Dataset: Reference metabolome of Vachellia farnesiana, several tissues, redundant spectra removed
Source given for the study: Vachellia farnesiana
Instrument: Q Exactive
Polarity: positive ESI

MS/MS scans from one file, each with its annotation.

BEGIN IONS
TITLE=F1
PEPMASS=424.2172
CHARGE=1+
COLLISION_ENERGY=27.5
81.034 24 C5H5O+
81.071 27 C6H9+
93.070 25 C7H9+
97.065 20 C6H9O+
105.070 27 C8H9+
107.086 41 C8H11+
109.029 25 C6H5O2+
121.101 22 C9H13+
136.076 28
145.101 24 C11H13+
163.112 50 C11H15O+
167.106 21 C10H15O2+
169.086 91 C9H13O3+
191.106 27 C12H15O2+
209.117 29 C12H17O3+
227.128 100 C12H19O4+
353.159 43 C18H25O7+ (H9NO3 lost)
371.169 19
END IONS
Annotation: Ion formula C18H34NO10+; adduct and structure open.

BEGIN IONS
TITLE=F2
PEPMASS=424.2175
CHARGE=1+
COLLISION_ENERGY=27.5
70.066 19
81.070 16 C6H9+
86.097 14
93.070 28 C7H9+
95.086 21 C7H11+
105.070 14 C8H9+
107.086 31 C8H11+
109.029 20 C6H5O2+
121.101 14 C9H13+
127.039 16 C6H7O3+
135.117 19 C10H15+
145.101 18 C11H13+
163.112 48 C11H15O+
169.086 39 C9H13O3+
227.128 100 C12H19O4+
283.154 47 C15H23O5+
353.159 17 C18H25O7+ (H9NO3 lost)
380.103 32
END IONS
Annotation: Likely formula C18H30O10 ([M+NH4]+, ion C18H34NO10+).

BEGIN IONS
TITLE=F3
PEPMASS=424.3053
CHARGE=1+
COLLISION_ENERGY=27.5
67.055 11 C5H7+
71.086 7 C5H11+
79.055 4 C6H7+
81.071 10 C6H9+
86.060 3
91.055 4 C7H7+
93.070 4 C7H9+
95.086 3
98.097 4
105.070 5 C8H9+
109.102 6 C8H13+
116.107 15 C6H14NO+
147.117 5 C11H15+
196.170 10 C12H22NO+
214.180 100 C12H24NO2+
326.233 6 C18H32NO4+ (C6H10O lost)
347.152 6
365.164 4
END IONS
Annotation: Ion formula C24H42NO5+; adduct and structure open.

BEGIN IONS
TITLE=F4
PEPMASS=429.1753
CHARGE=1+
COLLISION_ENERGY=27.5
69.034 27 C4H5O+
81.034 28 C5H5O+
85.029 49 C4H5O2+
87.008 16 C3H3O3+
93.070 12 C7H9+
95.050 18 C6H7O+
97.029 17 C5H5O2+
99.044 10 C5H7O2+
105.019 14 C3H5O4+
105.070 10 C8H9+
107.086 13 C8H11+
109.029 26 C6H5O2+
121.101 12 C9H13+
127.039 39 C6H7O3+
145.050 13 C6H9O4+
145.101 15 C11H13+
159.029 14 C6H7O5+
163.112 100 C11H15O+
END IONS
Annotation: Likely formula C20H28O10 ([M+H]+, ion C20H29O10+).

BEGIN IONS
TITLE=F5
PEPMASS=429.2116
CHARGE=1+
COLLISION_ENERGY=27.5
57.034 30 C3H5O+
61.029 29 C2H5O2+
67.055 38 C5H7+
79.055 41 C6H7+
81.034 100 C5H5O+
81.070 30 C6H9+
85.029 38 C4H5O2+
91.055 33 C7H7+
95.050 90 C6H7O+
97.029 35 C5H5O2+
105.070 29 C8H9+
123.044 43 C7H7O2+
193.122 32 C12H17O2+
235.133 77 C14H19O3+
267.159 26 C15H23O4+
273.148 26
301.142 28
309.169 37 C17H25O5+
END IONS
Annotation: Ion formula C21H33O9+; adduct and structure open.

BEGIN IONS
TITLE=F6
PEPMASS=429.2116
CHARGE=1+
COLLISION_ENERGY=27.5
67.055 24 C5H7+
69.034 34 C4H5O+
79.055 26 C6H7+
81.034 100 C5H5O+
81.071 31 C6H9+
83.050 23 C5H7O+
83.086 21 C6H11+
85.029 24 C4H5O2+
91.055 31 C7H7+
93.070 19 C7H9+
95.050 32 C6H7O+
97.029 51 C5H5O2+
105.070 22 C8H9+
119.086 18 C9H11+
127.039 19 C6H7O3+
193.122 62 C12H17O2+
211.133 90 C12H19O3+
285.169 18 C15H25O5+
END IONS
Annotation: Best formula C21H32O9 as [M+H]+; not identified further.

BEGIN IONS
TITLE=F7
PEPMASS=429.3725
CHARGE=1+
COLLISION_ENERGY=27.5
57.071 18 C4H9+
71.086 15 C5H11+
81.071 7 C6H9+
85.102 5 C6H13+
95.086 7 C7H11+
107.086 6 C8H11+
109.101 6 C8H13+
135.080 6 C9H11O+
137.096 11 C9H13O+
149.096 14 C10H13O+
163.112 20 C11H15O+
165.091 100 C10H13O2+
175.112 6 C12H15O+
177.091 10 C11H13O2+
191.107 11 C12H15O2+
205.122 11 C13H17O2+
219.138 6 C14H19O2+
429.373 42 C29H49O2+ (precursor)
END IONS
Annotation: Ion formula C29H49O2+; adduct and structure open. Class: Prenol lipids.
Structure candidates, most likely first: Cc1c(C)c2c(c(C)c1O)C=CC(C)(CCCC(C)CCCC(C)CCCC(C)C)O2 as [M+H]+, p=0.12; Tocopherylquinone, CC1=C(C)C(=O)C(CCC(C)(O)CCCC(C)CCCC(C)CCCC(C)C)=C(C)C1=O as [M+H-H2O]+, p=0.09; Cc1c(C)c2c(c(C)c1O)CCC(C)(CCCC(C)CCCC(C)CCCC(C)(C)O)O2 as [M+H-H2O]+, p=0.04; 13-hydroxy-alpha-tocopherol, Cc1c(C)c2c(c(C)c1O)CCC(C)(CCCC(C)CCCC(C)CCCC(C)CO)O2 as [M+H-H2O]+, p=0.03; not listed, p=0.72

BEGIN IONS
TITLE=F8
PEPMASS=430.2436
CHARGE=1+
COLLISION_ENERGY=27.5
67.055 15 C5H7+
70.066 29 C4H8N+
72.082 20 C4H10N+
84.081 24 C5H10N+
85.029 13 C4H5O2+
86.097 51 C5H12N+
95.086 58 C7H11+
108.081 64 C7H10N+
119.086 22 C9H11+
123.081 30 C8H11O+
135.117 12 C10H15+
149.096 23 C10H13O+
161.133 15 C12H17+
163.112 14 C11H15O+
176.107 21 C11H14NO+
189.127 18 C13H17O+
207.138 100 C13H19O2+
250.180 22 C15H24NO2+
END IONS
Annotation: Ion formula C21H36NO8+; adduct and structure open.

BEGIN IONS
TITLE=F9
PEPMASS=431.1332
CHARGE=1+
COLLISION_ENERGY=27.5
69.071 7 C5H9+
79.055 5 C6H7+
97.065 14 C6H9O+
153.018 6 C7H5O4+
217.049 10 C12H9O4+
229.049 8 C13H9O4+
245.044 13 C13H9O5+
269.044 6 C15H9O5+
273.039 13 C14H9O6+
285.039 8 C15H9O6+
299.055 25 C16H11O6+
301.034 30 C15H9O7+
303.050 11 C15H11O7+
313.034 70 C16H9O7+
325.070 7
355.081 100 C19H15O7+ (C3H8O2 lost)
399.107 71 C21H19O8+ (CH4O lost)
431.133 72 C22H23O9+ (precursor)
END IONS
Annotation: Ion formula C22H23O9+; adduct and structure open.

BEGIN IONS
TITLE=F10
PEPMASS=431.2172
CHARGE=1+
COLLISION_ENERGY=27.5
55.019 16 C3H3O+
69.071 13 C5H9+
81.070 11 C6H9+
93.070 19 C7H9+
95.086 16 C7H11+
97.065 15 C6H9O+
105.070 12 C8H9+
107.086 34 C8H11+
146.060 19 C9H8NO+
159.092 38 C10H11N2+
163.112 23 C11H15O+
167.107 16 C10H15O2+
169.086 100 C9H13O3+
181.122 14 C11H17O2+
188.070 35 C11H10NO2+
205.097 13 C11H13N2O2+
227.128 55 C12H19O4+
385.211 11
END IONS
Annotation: Likely formula C23H30N2O6 ([M+H]+, ion C23H31N2O6+). Class: Carboxylic acids and derivatives.

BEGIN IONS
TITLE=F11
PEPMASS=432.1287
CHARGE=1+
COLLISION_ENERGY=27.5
69.034 3
78.034 6 C5H4N+
81.034 6 C5H5O+
85.029 2
91.055 10 C7H7+
96.045 3
97.029 2
106.029 21 C6H4NO+
109.029 4
119.049 23 C8H7O+
121.065 8 C8H9O+
123.044 6 C7H7O2+
124.039 37 C6H6NO2+
147.044 100 C9H7O2+
250.071 8 C12H12NO5+
268.081 20 C12H14NO6+
414.119 4
432.129 6 C21H22NO9+ (precursor)
END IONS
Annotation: Likely formula C21H21NO9 ([M+H]+, ion C21H22NO9+).
Structure candidates for C21H21NO9 [M+H]+, most likely first: O=C(C=Cc1ccc(O)cc1)OC1OC(COC(=O)c2cccnc2)C(O)C(O)C1O (in silico), p=0.15; O=C(C=Cc1ccc(O)cc1)OCC1OC(OC(=O)c2cccnc2)C(O)C(O)C1O (in silico), p=0.04; not listed, p=0.81

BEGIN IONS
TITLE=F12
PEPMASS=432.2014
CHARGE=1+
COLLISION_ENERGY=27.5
81.071 20 C6H9+
91.055 38 C7H7+
93.070 18 C7H9+
97.065 23 C6H9O+
105.070 38 C8H9+
119.049 23 C8H7O+
123.044 21 C7H7O2+
131.085 28 C10H11+
136.076 100 C8H10NO+
145.101 79 C11H13+
159.117 30 C12H15+
165.055 26 C9H9O3+
173.096 27 C12H13O+
182.081 41 C9H12NO3+
187.112 50 C13H15O+
205.122 21 C13H17O2+
215.107 34 C14H15O2+
414.189 22
END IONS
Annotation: Best ion formula, uncertain: C23H30NO7+.

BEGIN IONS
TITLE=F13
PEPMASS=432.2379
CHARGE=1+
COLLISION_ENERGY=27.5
81.070 22 C6H9+
91.055 31 C7H7+
93.070 25 C7H9+
95.086 24 C7H11+
97.065 19 C6H9O+
107.086 26 C8H11+
119.049 18 C8H7O+
123.044 17 C7H7O2+
135.081 17 C9H11O+
136.076 100 C8H10NO+
145.101 17 C11H13+
165.055 24 C9H9O3+
182.081 33 C9H12NO3+
233.153 34 C15H21O2+
314.038 21
356.085 42
368.222 31 C23H30NO3+ (CH2O2 + H2O lost)
386.233 31 C23H32NO4+ (CH2O2 lost)
END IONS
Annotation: Likely formula C24H33NO6 ([M+H]+, ion C24H34NO6+).

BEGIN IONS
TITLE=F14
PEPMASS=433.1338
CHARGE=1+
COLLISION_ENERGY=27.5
81.034 3
85.029 6 C4H5O2+
97.029 3
99.045 4
103.039 5 C4H7O3+
109.029 3
127.039 100 C6H7O3+
145.050 3
END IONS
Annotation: Likely formula C18H24O12 ([M+H]+, ion C18H25O12+). Class: Saccharolipids.
Structure candidates for C18H24O12 [M+H]+, most likely first: Licoagroside B, Cc1occc(=O)c1OC1OC(COC(=O)CC(C)(O)CC(=O)O)C(O)C(O)C1O, p=0.30; not listed, p=0.70

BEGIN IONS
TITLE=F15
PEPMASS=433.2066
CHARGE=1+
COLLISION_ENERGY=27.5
55.055 56 C4H7+
67.055 71 C5H7+
79.055 88 C6H7+
81.071 100 C6H9+
91.055 77 C7H7+
93.070 94 C7H9+
95.050 68 C6H7O+
95.086 87 C7H11+
97.065 97 C6H9O+
105.070 84 C8H9+
107.086 63 C8H11+
121.065 86 C8H9O+
147.117 58 C11H15+
217.122 77 C14H17O2+
235.133 89 C14H19O3+
253.143 81 C14H21O4+
259.096 56
341.211 79
END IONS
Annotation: Likely formula C20H32O10 ([M+H]+, ion C20H33O10+).

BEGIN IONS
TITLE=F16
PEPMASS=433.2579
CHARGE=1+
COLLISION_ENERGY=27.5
55.055 30 C4H7+
67.055 37 C5H7+
79.055 47 C6H7+
81.071 30 C6H9+
91.055 41 C7H7+
93.070 30 C7H9+
95.050 34 C6H7O+
97.102 23 C7H13+
105.070 25 C8H9+
107.086 19 C8H11+
121.065 19 C8H9O+
129.070 25 C10H9+
131.086 28 C10H11+
145.065 22 C10H9O+
323.201 25 C22H27O2+
341.211 100 C22H29O3+ (C3H8O3 lost)
415.248 34 C25H35O5+ (H2O lost)
433.258 65 C25H37O6+ (precursor)
END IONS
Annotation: Ion formula C25H37O6+; adduct and structure open.

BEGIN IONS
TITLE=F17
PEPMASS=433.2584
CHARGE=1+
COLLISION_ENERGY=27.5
55.055 31 C4H7+
67.055 37 C5H7+
79.055 48 C6H7+
81.070 33 C6H9+
91.055 39 C7H7+
93.070 35 C7H9+
95.050 33 C6H7O+
97.102 21 C7H13+
105.070 29 C8H9+
107.086 25 C8H11+
129.070 24 C10H9+
131.086 23 C10H11+
145.065 23 C10H9O+
149.096 22 C10H13O+
323.201 22 C22H27O2+
341.211 100 C22H29O3+ (C3H8O3 lost)
415.248 35 C25H35O5+ (H2O lost)
433.258 64 C25H37O6+ (precursor)
END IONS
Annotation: Ion formula C25H37O6+; adduct and structure open.

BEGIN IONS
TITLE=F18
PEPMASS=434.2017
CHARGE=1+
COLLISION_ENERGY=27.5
69.034 20 C4H5O+
70.066 31
72.082 20
85.029 40 C4H5O2+
86.097 34
99.045 57 C5H7O2+
119.049 33 C8H7O+
119.086 25 C9H11+
123.081 39 C8H11O+
123.117 23 C9H15+
127.039 33 C6H7O3+
135.080 38 C9H11O+
147.044 100 C9H7O2+
151.075 33 C9H11O2+
191.107 30 C12H15O2+
193.122 21 C12H17O2+
237.112 76 C13H17O4+
255.123 24 C13H19O5+
END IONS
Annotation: Ion formula C19H32NO10+; adduct and structure open.

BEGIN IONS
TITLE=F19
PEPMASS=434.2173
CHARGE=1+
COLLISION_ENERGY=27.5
79.055 10 C6H7+
81.070 14 C6H9+
91.055 23 C7H7+
93.070 17 C7H9+
95.050 10 C6H7O+
97.065 10 C6H9O+
105.070 16 C8H9+
107.086 11 C8H11+
119.049 20 C8H7O+
121.065 16 C8H9O+
123.044 17 C7H7O2+
136.076 100 C8H10NO+
147.117 15 C11H15+
165.055 30 C9H9O3+
182.081 47 C9H12NO3+
217.122 12 C14H17O2+
370.201 13 C22H28NO4+ (CH2O2 + H2O lost)
388.211 12 C22H30NO5+ (CH2O2 lost)
END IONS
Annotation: Likely formula C23H31NO7 ([M+H]+, ion C23H32NO7+). Class: Carboxylic acids and derivatives.

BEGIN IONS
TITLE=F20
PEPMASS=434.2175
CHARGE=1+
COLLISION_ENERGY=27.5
79.055 9 C6H7+
81.071 14 C6H9+
91.055 23 C7H7+
93.070 18 C7H9+
95.050 10 C6H7O+
105.070 13 C8H9+
107.086 9 C8H11+
119.049 20 C8H7O+
121.065 16 C8H9O+
123.044 18 C7H7O2+
136.076 100 C8H10NO+
147.117 15 C11H15+
165.055 33 C9H9O3+
182.081 46 C9H12NO3+
217.122 9 C14H17O2+
344.222 16 C21H30NO3+ (C2H2O4 lost)
370.201 11 C22H28NO4+ (CH2O2 + H2O lost)
388.212 15 C22H30NO5+ (CH2O2 lost)
END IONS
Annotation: Likely formula C23H31NO7 ([M+H]+, ion C23H32NO7+). Class: Carboxylic acids and derivatives.

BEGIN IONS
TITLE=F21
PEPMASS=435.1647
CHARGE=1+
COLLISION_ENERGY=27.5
65.039 6 C5H5+
79.055 8 C6H7+
85.029 5 C4H5O2+
95.050 7 C6H7O+
107.050 17 C7H7O+
145.065 9 C10H9O+
167.070 47 C9H11O3+
171.065 6 C8H11O4+
172.052 10 C11H8O2+•
181.050 100 C9H9O4+
187.076 7 C12H11O2+
201.055 6 C12H9O3+
218.057 7
221.080 6 C12H13O4+
233.081 61 C13H13O4+
263.092 12 C14H15O5+
387.144 9 C21H23O7+ (CH4O2 lost)
417.154 28 C22H25O8+ (H2O lost)
END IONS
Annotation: Likely formula C22H26O9 ([M+H]+, ion C22H27O9+). Class: Furanoid lignans.
Structure candidates for C22H26O9 [M+H]+, most likely first: Ciwujiatone, COc1cc(C(=O)C2COC(c3cc(OC)c(O)c(OC)c3)C2CO)cc(OC)c1O, p=0.45; not listed, p=0.55

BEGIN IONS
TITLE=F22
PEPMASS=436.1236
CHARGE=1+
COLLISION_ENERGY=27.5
65.039 3
78.035 3
81.034 4
85.029 2
106.029 11 C6H4NO+
109.029 3
111.044 4
124.039 23 C6H6NO2+
127.039 2
141.055 3
151.039 100 C8H7O3+
152.042 2
250.071 5 C12H12NO5+
268.081 6 C12H14NO6+
418.113 2
436.125 2 C20H22NO10+ (precursor)
END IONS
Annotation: Likely formula C20H21NO10 ([M+H]+, ion C20H22NO10+).

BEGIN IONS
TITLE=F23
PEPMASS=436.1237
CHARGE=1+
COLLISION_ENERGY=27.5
69.034 8 C4H5O+
70.066 4
78.034 14 C5H4N+
80.050 3
81.034 15 C5H5O+
85.029 9 C4H5O2+
96.045 8 C5H6NO+
97.029 4 C5H5O2+
99.045 3
106.029 63 C6H4NO+
109.029 10 C6H5O2+
123.044 5 C7H7O2+
124.039 100 C6H6NO2+
127.039 6 C6H7O3+
250.071 24 C12H12NO5+
268.081 33 C12H14NO6+
418.113 8 C20H20NO9+ (H2O lost)
436.123 19 C20H22NO10+ (precursor)
END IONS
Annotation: Ion formula C20H22NO10+; adduct and structure open.

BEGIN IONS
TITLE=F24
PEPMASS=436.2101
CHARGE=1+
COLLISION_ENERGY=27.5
69.071 100 C5H9+
74.007 20 C2H4NS+
84.045 51 C4H6NO+
87.027 46 C4H7S+
111.117 17 C8H15+
112.040 16 C5H6NO2+
116.017 45 C4H6NOS+
130.050 64 C5H8NO3+
143.089 23 C8H15S+
144.011 18 C5H6NO2S+
159.084 20 C8H15OS+
161.099 29 C8H17OS+
162.022 96 C5H8NO3S+
187.115 22 C10H19OS+
272.131 53 C13H22NO3S+
290.142 64 C13H24NO4S+
307.168 32 C13H27N2O4S+
361.179 40 C16H29N2O5S+ (C2H5NO2 lost)
END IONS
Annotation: Likely formula C18H33N3O7S ([M+H]+, ion C18H34N3O7S+). Class: Carboxylic acids and derivatives.

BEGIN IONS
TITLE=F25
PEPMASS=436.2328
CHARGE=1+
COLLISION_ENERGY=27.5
79.055 5 C6H7+
81.071 8 C6H9+
93.070 11 C7H9+
103.055 6 C8H7+
105.070 8 C8H9+
107.086 6 C8H11+
111.081 5 C7H11O+
120.081 100 C8H10N+
121.065 8 C8H9O+
147.117 9 C11H15+
166.086 28 C9H12NO2+
175.112 6 C12H15O+
193.122 7 C12H17O2+
217.122 8 C14H17O2+
235.133 5 C14H19O3+
336.196 5 C22H26NO2+
354.206 9 C22H28NO3+ (CH6O4 lost)
372.217 12 C22H30NO4+ (CH2O2 + H2O lost)
END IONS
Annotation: Likely formula C23H33NO7 ([M+H]+, ion C23H34NO7+). Class: Carboxylic acids and derivatives.

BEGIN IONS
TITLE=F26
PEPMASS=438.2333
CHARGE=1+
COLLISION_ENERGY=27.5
55.019 2
69.034 7 C4H5O+
69.071 4 C5H9+
71.086 51 C5H11+
73.029 2
81.034 8 C5H5O+
85.029 20 C4H5O2+
87.008 8 C3H3O3+
97.029 9 C5H5O2+
99.045 3
99.081 100 C6H11O+
105.019 6 C3H5O4+
109.029 6 C6H5O2+
127.039 10 C6H7O3+
129.127 13 C8H17O+
145.049 3
159.029 4
173.154 60 C10H21O2+
END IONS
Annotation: Likely formula C19H32O10 ([M+NH4]+, ion C19H36NO10+).

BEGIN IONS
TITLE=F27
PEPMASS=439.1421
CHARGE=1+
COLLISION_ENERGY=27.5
70.066 2
96.922 7
133.035 2
175.046 1
180.975 1
187.046 1
189.061 1
201.061 1
211.046 1
213.124 1
217.056 1
277.089 25 C9H18NaO8+
295.089 2
365.106 3 C12H22NaO11+ (C3H6O2 lost)
381.080 1
439.142 100 C15H28NaO13+ (precursor)
END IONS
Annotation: Likely formula C15H28O13 ([M+Na]+, ion C15H28NaO13+).

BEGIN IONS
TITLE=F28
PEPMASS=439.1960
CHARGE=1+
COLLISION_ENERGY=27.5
69.034 7 C4H5O+
79.055 7 C6H7+
81.071 7 C6H9+
91.055 8 C7H7+
93.070 5 C7H9+
95.050 5 C6H7O+
105.070 10 C8H9+
107.086 18 C8H11+
109.101 8 C8H13+
121.101 13 C9H13+
122.073 7
133.101 100 C10H13+
135.080 7 C9H11O+
137.096 54 C9H13O+
149.096 8 C10H13O+
149.132 9 C11H17+
173.132 6 C13H17+
191.143 36 C13H19O+
END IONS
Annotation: Ion formula C22H31O9+; adduct and structure open.

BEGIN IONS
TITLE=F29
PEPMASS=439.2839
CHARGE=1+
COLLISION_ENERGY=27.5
67.055 20 C5H7+
79.055 17 C6H7+
81.071 19 C6H9+
91.055 18 C7H7+
93.070 21 C7H9+
95.086 14 C7H11+
105.070 21 C8H9+
107.086 14 C8H11+
117.034 13 C8H5O+
119.086 20 C9H11+
121.101 12 C9H13+
133.101 13 C10H13+
137.060 23 C8H9O2+
145.028 40 C9H5O2+
149.133 10 C11H17+
177.055 100 C10H9O3+
411.289 17 C27H39O3+ (CO lost)
439.284 46 C28H39O4+ (precursor)
END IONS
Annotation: Ion formula C28H39O4+; adduct and structure open.
